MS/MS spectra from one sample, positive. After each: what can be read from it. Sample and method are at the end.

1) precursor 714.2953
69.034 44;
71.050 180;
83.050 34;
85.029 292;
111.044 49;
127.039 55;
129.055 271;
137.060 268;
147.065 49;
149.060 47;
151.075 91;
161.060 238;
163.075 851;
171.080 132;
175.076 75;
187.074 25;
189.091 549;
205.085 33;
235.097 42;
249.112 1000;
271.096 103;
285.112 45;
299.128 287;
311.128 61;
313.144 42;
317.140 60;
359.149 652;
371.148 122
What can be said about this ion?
Likely formula C33H44O16 ([M+NH4]+, ion C33H48NO16+). Likely class: 2-arylbenzofuran flavonoids. (p = 0.99). Eluted at 308 s.
Peak assignments: 371.148 C21H23O6+ | 359.149 C20H23O6+ | 317.140 C18H21O5+ | 313.144 C19H21O4+ | 311.128 C19H19O4+ | 299.128 C18H19O4+ | 285.112 C17H17O4+ | 271.096 C16H15O4+ | 249.112 C14H17O4+ | 235.097 C13H15O4+ | 189.091 C12H13O2+ | 175.076 C11H11O2+ | 171.080 C12H11O+ | 163.075 C10H11O2+ | 161.060 C10H9O2+ | 151.075 C9H11O2+ | 149.060 C9H9O2+ | 147.065 C6H11O4+ | 129.055 C6H9O3+ | 127.039 C6H7O3+ | 111.044 C6H7O2+ | 85.029 C4H5O2+ | 71.050 C4H7O+ | 69.034 C4H5O+

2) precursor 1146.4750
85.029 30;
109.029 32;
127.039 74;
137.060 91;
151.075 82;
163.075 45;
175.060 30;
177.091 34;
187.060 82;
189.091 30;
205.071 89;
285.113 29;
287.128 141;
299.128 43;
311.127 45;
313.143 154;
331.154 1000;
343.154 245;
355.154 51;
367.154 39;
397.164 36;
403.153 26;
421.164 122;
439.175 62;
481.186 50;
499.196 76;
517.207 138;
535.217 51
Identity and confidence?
Likely formula C28H36O12 ([2M+NH4]+, ion C56H76NO24+). Likely class: 2-arylbenzofuran flavonoids. Another ion of the same compound would help confirm this. (p = 0.91). Eluted at 314 s.
Peak assignments: 517.207 C27H33O10+ | 499.196 C27H31O9+ | 481.186 C27H29O8+ | 439.175 C25H27O7+ | 421.164 C25H25O6+ | 355.154 C21H23O5+ | 343.154 C20H23O5+ | 331.154 C19H23O5+ | 313.143 C19H21O4+ | 311.127 C19H19O4+ | 299.128 C18H19O4+ | 287.128 C17H19O4+ | 205.071 C8H13O6+ | 187.060 C8H11O5+ | 163.075 C10H11O2+ | 151.075 C9H11O2+ | 127.039 C6H7O3+

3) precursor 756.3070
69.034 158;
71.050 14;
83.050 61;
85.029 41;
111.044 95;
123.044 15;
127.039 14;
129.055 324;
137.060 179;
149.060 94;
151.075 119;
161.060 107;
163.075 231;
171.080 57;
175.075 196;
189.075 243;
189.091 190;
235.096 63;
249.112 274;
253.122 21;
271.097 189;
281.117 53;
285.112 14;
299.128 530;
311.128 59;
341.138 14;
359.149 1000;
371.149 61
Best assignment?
Likely formula C35H46O17 ([M+NH4]+, ion C35H50NO17+). (p = 0.99). Eluted at 314 s.
Peak assignments: 371.149 C21H23O6+ | 359.149 C20H23O6+ | 311.128 C19H19O4+ | 299.128 C18H19O4+ | 281.117 C18H17O3+ | 271.097 C16H15O4+ | 249.112 C14H17O4+ | 235.096 C13H15O4+ | 189.091 C12H13O2+ | 189.075 C8H13O5+ | 175.075 C11H11O2+ | 171.080 C12H11O+ | 163.075 C10H11O2+ | 161.060 C10H9O2+ | 151.075 C9H11O2+ | 149.060 C9H9O2+ | 129.055 C6H9O3+ | 111.044 C6H7O2+ | 85.029 C4H5O2+ | 83.050 C5H7O+ | 69.034 C4H5O+

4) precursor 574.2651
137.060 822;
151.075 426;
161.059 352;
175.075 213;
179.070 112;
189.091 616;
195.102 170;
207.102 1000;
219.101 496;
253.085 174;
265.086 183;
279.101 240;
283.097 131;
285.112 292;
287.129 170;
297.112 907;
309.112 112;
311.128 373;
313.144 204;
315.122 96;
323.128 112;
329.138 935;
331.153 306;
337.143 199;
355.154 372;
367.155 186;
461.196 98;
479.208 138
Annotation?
Likely formula C30H36O10 ([M+NH4]+, ion C30H40NO10+). (p = 0.96). Eluted at 312 s.
Chance of each structure for C30H36O10 [M+NH4]+: COc1cc(C(O)C(CO)Oc2ccc(C3Oc4c(OC)cc(CCCO)cc4C3CO)cc2OC)ccc1O, p=0.38 | none of these, p=0.62
Peak assignments: 479.208 C28H31O7+ loss of C2H9NO3 | 461.196 C28H29O6+ | 367.155 C22H23O5+ | 355.154 C21H23O5+ | 337.143 C21H21O4+ | 331.153 C19H23O5+ | 329.138 C19H21O5+ | 323.128 C20H19O4+ | 315.122 C18H19O5+ | 313.144 C19H21O4+ | 311.128 C19H19O4+ | 309.112 C19H17O4+ | 297.112 C18H17O4+ | 287.129 C17H19O4+ | 285.112 C17H17O4+ | 283.097 C17H15O4+ | 279.101 C18H15O3+ | 265.086 C17H13O3+ | 253.085 C16H13O3+ | 219.101 C13H15O3+ | 207.102 C12H15O3+ | 195.102 C11H15O3+ | 189.091 C12H13O2+ | 179.070 C10H11O3+ | 175.075 C11H11O2+ | 161.059 C10H9O2+ | 151.075 C9H11O2+

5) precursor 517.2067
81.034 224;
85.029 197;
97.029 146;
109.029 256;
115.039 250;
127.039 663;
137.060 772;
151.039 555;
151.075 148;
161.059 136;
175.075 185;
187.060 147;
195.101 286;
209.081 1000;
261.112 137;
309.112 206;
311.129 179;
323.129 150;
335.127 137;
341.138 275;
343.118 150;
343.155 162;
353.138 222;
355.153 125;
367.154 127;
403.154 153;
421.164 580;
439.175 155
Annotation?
The ion is C27H33O10+. (p = 0.92). Eluted at 314 s.
Peak assignments: 439.175 C25H27O7+ loss of C2H6O3 | 421.164 C25H25O6+ loss of C2H8O4 | 403.154 C25H23O5+ | 367.154 C22H23O5+ | 355.153 C21H23O5+ | 353.138 C21H21O5+ | 343.155 C20H23O5+ | 343.118 C19H19O6+ | 341.138 C20H21O5+ | 335.127 C21H19O4+ | 323.129 C20H19O4+ | 311.129 C19H19O4+ | 309.112 C19H17O4+ | 261.112 C15H17O4+ | 209.081 C11H13O4+ | 195.101 C11H15O3+ | 187.060 C8H11O5+ | 175.075 C11H11O2+ | 161.059 C10H9O2+ | 151.075 C9H11O2+ | 151.039 C8H7O3+ | 127.039 C6H7O3+ | 115.039 C5H7O3+ | 109.029 C6H5O2+ | 97.029 C5H5O2+ | 85.029 C4H5O2+ | 81.034 C5H5O+

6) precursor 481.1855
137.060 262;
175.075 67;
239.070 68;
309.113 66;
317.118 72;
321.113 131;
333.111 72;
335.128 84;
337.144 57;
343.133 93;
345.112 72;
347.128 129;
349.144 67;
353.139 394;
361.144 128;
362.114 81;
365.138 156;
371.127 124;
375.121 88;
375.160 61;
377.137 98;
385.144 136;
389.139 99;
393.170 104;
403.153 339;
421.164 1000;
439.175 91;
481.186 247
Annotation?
The ion is C27H29O8+. Another ion of the same compound would help confirm this. (p = 0.90). Eluted at 315 s.
Peak assignments: 481.186 C27H29O8+ (precursor) | 439.175 C25H27O7+ loss of C2H2O | 421.164 C25H25O6+ loss of C2H4O2 | 403.153 C25H23O5+ loss of C2H6O3 | 393.170 C24H25O5+ loss of C3H4O3 | 389.139 C24H21O5+ loss of C3H8O3 | 385.144 C25H21O4+ loss of C2H8O4 | 377.137 C23H21O5+ | 375.160 C24H23O4+ | 375.121 C23H19O5+ | 371.127 C24H19O4+ | 365.138 C22H21O5+ | 361.144 C23H21O4+ | 353.139 C21H21O5+ | 349.144 C22H21O4+ | 347.128 C22H19O4+ | 345.112 C22H17O4+ | 343.133 C23H19O3+ | 337.144 C21H21O4+ | 335.128 C21H19O4+ | 333.111 C21H17O4+ | 321.113 C20H17O4+ | 317.118 C21H17O3+ | 309.113 C19H17O4+ | 239.070 C15H11O3+ | 175.075 C11H11O2+

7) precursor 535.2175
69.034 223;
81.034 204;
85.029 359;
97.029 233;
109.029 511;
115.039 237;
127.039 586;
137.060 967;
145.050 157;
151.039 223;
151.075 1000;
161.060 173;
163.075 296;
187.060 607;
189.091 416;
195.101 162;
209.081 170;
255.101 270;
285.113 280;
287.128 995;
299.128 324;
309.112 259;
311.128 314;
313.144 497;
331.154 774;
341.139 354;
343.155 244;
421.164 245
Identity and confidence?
The ion is C27H35O11+. (p = 0.98). Eluted at 315 s.
Peak assignments: 421.164 C25H25O6+ | 343.155 C20H23O5+ | 341.139 C20H21O5+ | 331.154 C19H23O5+ | 313.144 C19H21O4+ | 311.128 C19H19O4+ | 309.112 C19H17O4+ | 299.128 C18H19O4+ | 287.128 C17H19O4+ | 285.113 C17H17O4+ | 255.101 C16H15O3+ | 209.081 C11H13O4+ | 195.101 C11H15O3+ | 189.091 C12H13O2+ | 187.060 C8H11O5+ | 163.075 C10H11O2+ | 161.060 C10H9O2+ | 151.075 C9H11O2+ | 151.039 C8H7O3+ | 145.050 C6H9O4+ | 127.039 C6H7O3+ | 115.039 C5H7O3+ | 109.029 C6H5O2+ | 97.029 C5H5O2+ | 85.029 C4H5O2+ | 81.034 C5H5O+ | 69.034 C4H5O+

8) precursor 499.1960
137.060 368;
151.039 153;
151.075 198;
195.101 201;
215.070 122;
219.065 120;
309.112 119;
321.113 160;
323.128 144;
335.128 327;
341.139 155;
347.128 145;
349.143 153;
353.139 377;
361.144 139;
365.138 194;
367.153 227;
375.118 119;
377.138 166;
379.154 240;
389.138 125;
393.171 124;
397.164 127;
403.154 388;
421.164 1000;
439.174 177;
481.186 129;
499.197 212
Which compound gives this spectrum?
The ion is C27H31O9+. (p = 0.93). Eluted at 315 s.
Peak assignments: 499.197 C27H31O9+ (precursor) | 481.186 C27H29O8+ loss of H2O | 439.174 C25H27O7+ loss of C2H4O2 | 421.164 C25H25O6+ loss of C2H6O3 | 403.154 C25H23O5+ loss of C2H8O4 | 397.164 C23H25O6+ | 393.171 C24H25O5+ | 389.138 C24H21O5+ | 379.154 C23H23O5+ | 377.138 C23H21O5+ | 367.153 C22H23O5+ | 365.138 C22H21O5+ | 361.144 C23H21O4+ | 353.139 C21H21O5+ | 349.143 C22H21O4+ | 347.128 C22H19O4+ | 341.139 C20H21O5+ | 335.128 C21H19O4+ | 323.128 C20H19O4+ | 321.113 C20H17O4+ | 309.112 C19H17O4+ | 219.065 C12H11O4+ | 215.070 C13H11O3+ | 195.101 C11H15O3+ | 151.075 C9H11O2+ | 151.039 C8H7O3+

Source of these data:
Sample origin: Illicium verum
Instrument: Orbitrap Fusion
Sample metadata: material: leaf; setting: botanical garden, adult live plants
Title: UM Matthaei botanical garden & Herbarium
